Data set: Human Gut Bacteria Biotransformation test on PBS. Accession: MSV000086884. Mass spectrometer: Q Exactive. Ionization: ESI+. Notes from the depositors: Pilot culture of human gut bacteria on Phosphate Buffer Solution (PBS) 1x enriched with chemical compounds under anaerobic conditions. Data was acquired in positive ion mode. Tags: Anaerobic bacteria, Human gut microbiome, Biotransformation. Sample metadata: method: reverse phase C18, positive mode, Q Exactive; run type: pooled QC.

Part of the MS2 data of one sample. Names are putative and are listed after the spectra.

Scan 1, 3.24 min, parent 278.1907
small peaks (<8%)	84.0809 [C5H10N+]	155.0855 [C12H11+]	218.1087 [C17H14+•]	205.1015 [C16H13+ loss of C4H11N]	183.9126	58.0657 [C3H8N+]	236.9391	179.0854 [C14H11+ loss of C6H13N]	55.9349	231.9341	129.0701 [C10H9+]	178.0782	204.0938
mid-size peaks (8-33%)	233.1327 [C18H17+ loss of C2H7N]	91.0543 [C7H7+]	105.0699 [C8H9+]	117.0700 [C9H9+]	213.9228	191.0857 [C15H11+ loss of C5H13N]
big peaks (>33%)	278.1906 [C20H24N+ precursor]
Scan 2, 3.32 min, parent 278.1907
small peaks (<8%)	155.0855 [C12H11+]	84.0810 [C5H10N+]	205.1011 [C16H13+ loss of C4H11N]	218.1101 [C17H14+•]	236.9394	183.9124	179.0855 [C14H11+ loss of C6H13N]	129.0699 [C10H9+]	231.9333	178.0779	201.9227
mid-size peaks (8-33%)	233.1326 [C18H17+ loss of C2H7N]	91.0543 [C7H7+]	105.0699 [C8H9+]	117.0700 [C9H9+]	213.9227	191.0854 [C15H11+ loss of C5H13N]
big peaks (>33%)	278.1906 [C20H24N+ precursor]
Scan 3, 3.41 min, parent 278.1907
small peaks (<8%)	84.0810 [C5H10N+]	155.0855 [C12H11+]	205.1015 [C16H13+ loss of C4H11N]	236.9384	218.1092	58.0657 [C3H8N+]	231.9342	183.9122	129.0701 [C10H9+]	179.0855 [C14H11+ loss of C6H13N]	195.9121	193.1005 [C15H13+ loss of C5H11N]	55.9350	201.9227	178.0786
mid-size peaks (8-33%)	91.0543 [C7H7+]	213.9230	117.0700 [C9H9+]	105.0700 [C8H9+]	191.0856 [C15H11+ loss of C5H13N]
big peaks (>33%)	278.1907 [C20H24N+ precursor]	233.1328 [C18H17+ loss of C2H7N]
Scan 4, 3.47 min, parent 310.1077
small peaks (<8%)	286.9213	210.0551 [C13H8NO2+]	210.0909 [C14H12NO+]	238.1107
mid-size peaks (8-33%)	282.0761 [C16H12NO4+ loss of C2H4]
big peaks (>33%)	310.1076 [C18H16NO4+ precursor]	238.0864 [C15H12NO2+ loss of C3H4O2]
Scan 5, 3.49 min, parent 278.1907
small peaks (<8%)	84.0809 [C5H10N+]	155.0857 [C12H11+]	218.1087 [C17H14+•]	236.9389	183.9125	58.0656 [C3H8N+]	231.9326	205.1016 [C16H13+ loss of C4H11N]	55.9350	169.9334	178.0779	179.0853 [C14H11+ loss of C6H13N]	204.0934	129.0695 [C10H9+]
mid-size peaks (8-33%)	233.1328 [C18H17+ loss of C2H7N]	91.0544 [C7H7+]	105.0700 [C8H9+]	117.0699 [C9H9+]	213.9227	191.0856 [C15H11+ loss of C5H13N]
big peaks (>33%)	278.1906 [C20H24N+ precursor]
Scan 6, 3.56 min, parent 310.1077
small peaks (<8%)	210.0554 [C13H8NO2+]
mid-size peaks (8-33%)	282.0763 [C16H12NO4+ loss of C2H4]
big peaks (>33%)	310.1075 [C18H16NO4+ precursor]	238.0864 [C15H12NO2+ loss of C3H4O2]
Scan 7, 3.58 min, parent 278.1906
small peaks (<8%)	84.0811 [C5H10N+]	218.1094 [C17H14+•]	155.0856 [C12H11+]	236.9389	205.1013 [C16H13+ loss of C4H11N]	183.9122	58.0656 [C3H8N+]	231.9336	178.0776	55.9348	129.0694 [C10H9+]	179.0854 [C14H11+ loss of C6H13N]	195.9125	204.0935	201.9221
mid-size peaks (8-33%)	233.1327 [C18H17+ loss of C2H7N]	105.0700 [C8H9+]	91.0543 [C7H7+]	117.0699 [C9H9+]	213.9229	191.0857 [C15H11+ loss of C5H13N]
big peaks (>33%)	278.1905 [C20H24N+ precursor]
Scan 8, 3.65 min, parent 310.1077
small peaks (<8%)	210.0555 [C13H8NO2+]
mid-size peaks (8-33%)	238.0865 [C15H12NO2+ loss of C3H4O2]	282.0764 [C16H12NO4+ loss of C2H4]
big peaks (>33%)	310.1076 [C18H16NO4+ precursor]
Scan 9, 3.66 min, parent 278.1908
small peaks (<8%)	155.0857 [C12H11+]	84.0807 [C5H10N+]	205.1015 [C16H13+ loss of C4H11N]	218.1095 [C17H14+•]	236.9392	58.0655 [C3H8N+]	183.9121	55.9349	179.0861 [C14H11+ loss of C6H13N]	178.0778	201.9223	231.9345	195.9123	237.7680
mid-size peaks (8-33%)	91.0543 [C7H7+]	105.0700 [C8H9+]	213.9228	117.0699 [C9H9+]	191.0852 [C15H11+ loss of C5H13N]
big peaks (>33%)	278.1907 [C20H24N+ precursor]	233.1329 [C18H17+ loss of C2H7N]
Scan 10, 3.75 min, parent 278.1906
small peaks (<8%)	84.0811 [C5H10N+]	236.9390	155.0857 [C12H11+]	218.1087 [C17H14+•]	183.9123	205.1019 [C16H13+ loss of C4H11N]	231.9330	178.0770	179.0855 [C14H11+ loss of C6H13N]	58.0657 [C3H8N+]	169.9325	55.9348	195.9139	129.0701 [C10H9+]	207.1183	80.0603
mid-size peaks (8-33%)	233.1328 [C18H17+ loss of C2H7N]	213.9227	91.0543 [C7H7+]	105.0700 [C8H9+]	117.0700 [C9H9+]	191.0854 [C15H11+ loss of C5H13N]
big peaks (>33%)	278.1906 [C20H24N+ precursor]
Scan 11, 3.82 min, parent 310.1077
small peaks (<8%)	210.0549 [C13H8NO2+]	210.0915 [C14H12NO+]
mid-size peaks (8-33%)	238.0864 [C15H12NO2+ loss of C3H4O2]
big peaks (>33%)	310.1076 [C18H16NO4+ precursor]	282.0764 [C16H12NO4+ loss of C2H4]
Scan 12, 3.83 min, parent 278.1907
small peaks (<8%)	191.0859 [C15H11+ loss of C5H13N]	155.0860 [C12H11+]	84.0810 [C5H10N+]	183.9124	218.1087 [C17H14+•]	205.1014 [C16H13+ loss of C4H11N]	231.9333	55.9350	236.9393	58.0656 [C3H8N+]	129.0698 [C10H9+]	201.9236	91.8883
mid-size peaks (8-33%)	233.1329 [C18H17+ loss of C2H7N]	213.9230	91.0544 [C7H7+]	105.0701 [C8H9+]	117.0699 [C9H9+]
big peaks (>33%)	278.1908 [C20H24N+ precursor]
Scan 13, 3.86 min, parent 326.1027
small peaks (<8%)	210.0549 [C13H8NO2+]	254.0449 [C14H8NO4+ loss of C4H8O]	254.0831	270.0757 [C15H12NO4+ loss of C3H4O]	238.7724	182.0627
mid-size peaks (8-33%)	282.0767 [C16H12NO4+ loss of C2H4O]	298.0712 [C16H12NO5+ loss of C2H4]	268.0605 [C15H10NO4+ loss of C3H6O]
big peaks (>33%)	326.1027 [C18H16NO5+ precursor]
Scan 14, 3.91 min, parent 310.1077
small peaks (<8%)	210.0547 [C13H8NO2+]	210.0917 [C14H12NO+]	286.9208
mid-size peaks (8-33%)	282.0763 [C16H12NO4+ loss of C2H4]	238.0865 [C15H12NO2+ loss of C3H4O2]
big peaks (>33%)	310.1075 [C18H16NO4+ precursor]
Scan 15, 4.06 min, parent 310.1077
small peaks (<8%)	286.9205	210.0549 [C13H8NO2+]	182.0584	202.0985
mid-size peaks (8-33%)	282.0762 [C16H12NO4+ loss of C2H4]	238.0866 [C15H12NO2+ loss of C3H4O2]
big peaks (>33%)	310.1075 [C18H16NO4+ precursor]
Scan 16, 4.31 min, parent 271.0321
mid-size peaks (8-33%)	108.0444 [C6H6NO+]	92.0495 [C6H6N+ (piece *c1ccc(N)cc1)]	271.0319 [C9H11N4O2S2+ precursor]
big peaks (>33%)	156.0114 [C6H6NO2S+ (piece *S(=O)(=O)c1ccc(N)cc1)]
Scan 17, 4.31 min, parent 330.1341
small peaks (<8%)	330.1326 [C18H20NO5+ precursor]	198.0914 [C13H12NO+]
mid-size peaks (8-33%)	240.1018 [C15H14NO2+ loss of C3H6O3]	286.1442 [C17H20NO3+ loss of CO2]
big peaks (>33%)	284.0919 [C16H14NO4+ loss of C2H6O]	302.1024 [C16H16NO5+ loss of C2H4]
Scan 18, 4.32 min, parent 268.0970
small peaks (<8%)	184.1125 [C13H14N+ loss of C3O3]	199.9014	103.9207	86.9339	53.9681
mid-size peaks (8-33%)	212.1071 [C14H14NO+ loss of C2O2]
big peaks (>33%)	268.0970 [C16H14NO3+ precursor]

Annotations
1 (278.1907): The ion is C20H24N+.
2 (278.1907): The ion is C20H24N+.
3 (278.1907): The ion is C20H24N+. Class: Dibenzocycloheptenes.
4 (310.1077): The ion is C18H16NO4+.
Chance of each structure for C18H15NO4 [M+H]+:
- ethyl 4-(1,3-dioxo-4H-isoquinolin-2-yl)benzoate, CCOC(=O)c1ccc(N2C(=O)Cc3ccccc3C2=O)cc1, p=0.08
- ethyl 2-(4-hydroxyphenyl)-4-oxoquinoline-1-carboxylate, CCOC(=O)n1c(-c2ccc(O)cc2)cc(=O)c2ccccc21, p=0.03
- ethyl N-(2-oxo-3-phenylchromen-7-yl)carbamate, CCOC(=O)Nc1ccc2cc(-c3ccccc3)c(=O)oc2c1, p=0.03
- something else, p=0.86
5 (278.1907): The ion is C20H24N+.
6 (310.1077): Tentative composition C18H16NO4+.
7 (278.1906): The ion is C20H24N+. Class: Dibenzocycloheptenes.
8 (310.1077): The ion is C18H16NO4+.
Chance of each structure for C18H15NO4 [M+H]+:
- ethyl 4-(1,3-dioxo-4H-isoquinolin-2-yl)benzoate, CCOC(=O)c1ccc(N2C(=O)Cc3ccccc3C2=O)cc1, p=0.08
- ethyl 2-(4-hydroxyphenyl)-4-oxoquinoline-1-carboxylate, CCOC(=O)n1c(-c2ccc(O)cc2)cc(=O)c2ccccc21, p=0.03
- ethyl N-(2-oxo-3-phenylchromen-7-yl)carbamate, CCOC(=O)Nc1ccc2cc(-c3ccccc3)c(=O)oc2c1, p=0.03
- something else, p=0.86
9 (278.1908): The ion is C20H24N+. Class: Dibenzocycloheptenes.
10 (278.1906): The ion is C20H24N+.
11 (310.1077): Tentative composition C18H16NO4+.
12 (278.1907): The ion is C20H24N+. Class: Dibenzocycloheptenes.
13 (326.1027): The ion is C18H16NO5+.
14 (310.1077): Tentative composition C18H16NO4+.
15 (310.1077): The ion is C18H16NO4+.
16 (271.0321): [M+H]+ of sulfamethizole (C9H10N4O2S2); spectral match. Cc1nnc(NS(=O)(=O)c2ccc(N)cc2)s1
17 (330.1341): Ion C18H20NO5+, likely [M+H]+ of C18H19NO5; structure open.
18 (268.0970): The ion is C16H14NO3+. Class: Coumarins and derivatives.
Chance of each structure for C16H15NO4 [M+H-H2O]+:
- Coumarin 343, O=C(O)c1cc2cc3c4c(c2oc1=O)CCCN4CCC3, p=0.30
- something else, p=0.70
